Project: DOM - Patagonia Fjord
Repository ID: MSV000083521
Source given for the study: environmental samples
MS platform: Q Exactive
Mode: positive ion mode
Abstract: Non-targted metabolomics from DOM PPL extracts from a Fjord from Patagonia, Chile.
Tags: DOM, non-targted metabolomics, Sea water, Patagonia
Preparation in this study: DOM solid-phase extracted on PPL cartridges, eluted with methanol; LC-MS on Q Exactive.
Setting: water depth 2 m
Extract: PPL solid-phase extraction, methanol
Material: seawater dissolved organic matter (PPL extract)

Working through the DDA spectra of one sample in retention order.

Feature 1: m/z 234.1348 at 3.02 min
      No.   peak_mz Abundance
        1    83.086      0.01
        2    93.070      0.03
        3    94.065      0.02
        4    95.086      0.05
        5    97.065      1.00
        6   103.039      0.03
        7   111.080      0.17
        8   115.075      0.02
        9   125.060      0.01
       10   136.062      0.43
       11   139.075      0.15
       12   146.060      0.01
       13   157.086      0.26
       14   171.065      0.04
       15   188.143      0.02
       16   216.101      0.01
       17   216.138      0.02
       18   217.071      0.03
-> Ion C10H20NO5+, likely [M+NH4]+ of C10H16O5; structure open.
Peak assignments: 157.086: C8H13O3+ (loss of C2H7NO2); 139.075: C8H11O2+ (loss of C2H9NO3); 111.080: C7H11O+; 97.065: C6H9O+; 95.086: C7H11+

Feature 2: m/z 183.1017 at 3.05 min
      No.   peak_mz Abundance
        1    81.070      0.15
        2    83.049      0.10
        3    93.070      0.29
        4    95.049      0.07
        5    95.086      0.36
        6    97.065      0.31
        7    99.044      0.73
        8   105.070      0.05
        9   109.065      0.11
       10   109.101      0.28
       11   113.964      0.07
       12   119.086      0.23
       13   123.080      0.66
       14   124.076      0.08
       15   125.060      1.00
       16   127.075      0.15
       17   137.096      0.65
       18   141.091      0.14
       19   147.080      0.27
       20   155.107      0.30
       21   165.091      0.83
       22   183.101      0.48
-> The ion is C10H15O3+.
Peak assignments: 183.101: C10H15O3+ (precursor); 165.091: C10H13O2+ (loss of H2O); 155.107: C9H15O2+ (loss of CO); 147.080: C10H11O+ (loss of 2 H2O); 141.091: C8H13O2+ (loss of C2H2O); 137.096: C9H13O+ (loss of CH2O2); 127.075: C7H11O2+ (loss of C3H4O); 125.060: C7H9O2+ (loss of C3H6O); 119.086: C9H11+ (loss of CH2O2 + H2O); 109.101: C8H13+ (loss of C2H2O3); 109.065: C7H9O+ (loss of C3H6O2); 105.070: C8H9+ (loss of C2H6O3); 99.044: C5H7O2+ (loss of C5H8O); 97.065: C6H9O+ (loss of C4H6O2); 95.086: C7H11+ (loss of C3H4O3); 95.049: C6H7O+ (loss of C4H8O2); 93.070: C7H9+ (loss of C3H6O3); 83.049: C5H7O+; 81.070: C6H9+

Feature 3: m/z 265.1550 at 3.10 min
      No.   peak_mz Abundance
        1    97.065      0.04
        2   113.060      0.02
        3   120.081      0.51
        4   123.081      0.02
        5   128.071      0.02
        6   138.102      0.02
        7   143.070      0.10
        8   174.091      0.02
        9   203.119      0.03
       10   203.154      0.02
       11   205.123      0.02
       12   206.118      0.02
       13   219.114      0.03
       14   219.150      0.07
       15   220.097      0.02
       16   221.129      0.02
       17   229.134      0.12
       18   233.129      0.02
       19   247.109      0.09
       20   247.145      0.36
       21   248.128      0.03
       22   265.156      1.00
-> The ion is C14H21N2O3+.
Peak assignments: 265.156: C14H21N2O3+ (precursor); 248.128: C14H18NO3+ (loss of NH3); 247.145: C14H19N2O2+ (loss of H2O); 233.129: C13H17N2O2+ (loss of CH4O); 229.134: C14H17N2O+ (loss of 2 H2O); 219.150: C13H19N2O+ (loss of CH2O2); 219.114: C12H15N2O2+ (loss of C2H6O); 174.091: C11H12NO+ (loss of C3H9NO2); 143.070: C7H11O3+; 120.081: C8H10N+; 97.065: C6H9O+

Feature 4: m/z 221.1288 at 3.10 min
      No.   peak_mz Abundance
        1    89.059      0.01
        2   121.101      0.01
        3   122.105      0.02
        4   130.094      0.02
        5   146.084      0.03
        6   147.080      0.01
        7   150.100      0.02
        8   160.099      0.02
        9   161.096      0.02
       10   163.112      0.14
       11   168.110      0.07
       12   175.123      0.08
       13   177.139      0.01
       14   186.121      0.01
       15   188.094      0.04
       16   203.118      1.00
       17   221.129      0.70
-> Ion C12H17N2O2+, likely [M+H]+ of C12H16N2O2; structure open.
Peak assignments: 221.129: C12H17N2O2+ (precursor); 203.118: C12H15N2O+ (loss of H2O); 175.123: C11H15N2+ (loss of CH2O2); 163.112: C11H15O+ (loss of CH2N2O)

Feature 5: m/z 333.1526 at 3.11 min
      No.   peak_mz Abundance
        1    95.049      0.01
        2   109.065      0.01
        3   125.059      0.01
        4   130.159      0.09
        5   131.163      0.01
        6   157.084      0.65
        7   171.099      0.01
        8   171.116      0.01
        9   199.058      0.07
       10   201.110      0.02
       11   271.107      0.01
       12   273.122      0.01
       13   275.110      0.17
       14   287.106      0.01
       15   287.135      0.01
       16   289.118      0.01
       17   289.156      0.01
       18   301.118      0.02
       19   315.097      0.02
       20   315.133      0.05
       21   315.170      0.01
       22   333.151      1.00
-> No annotation.
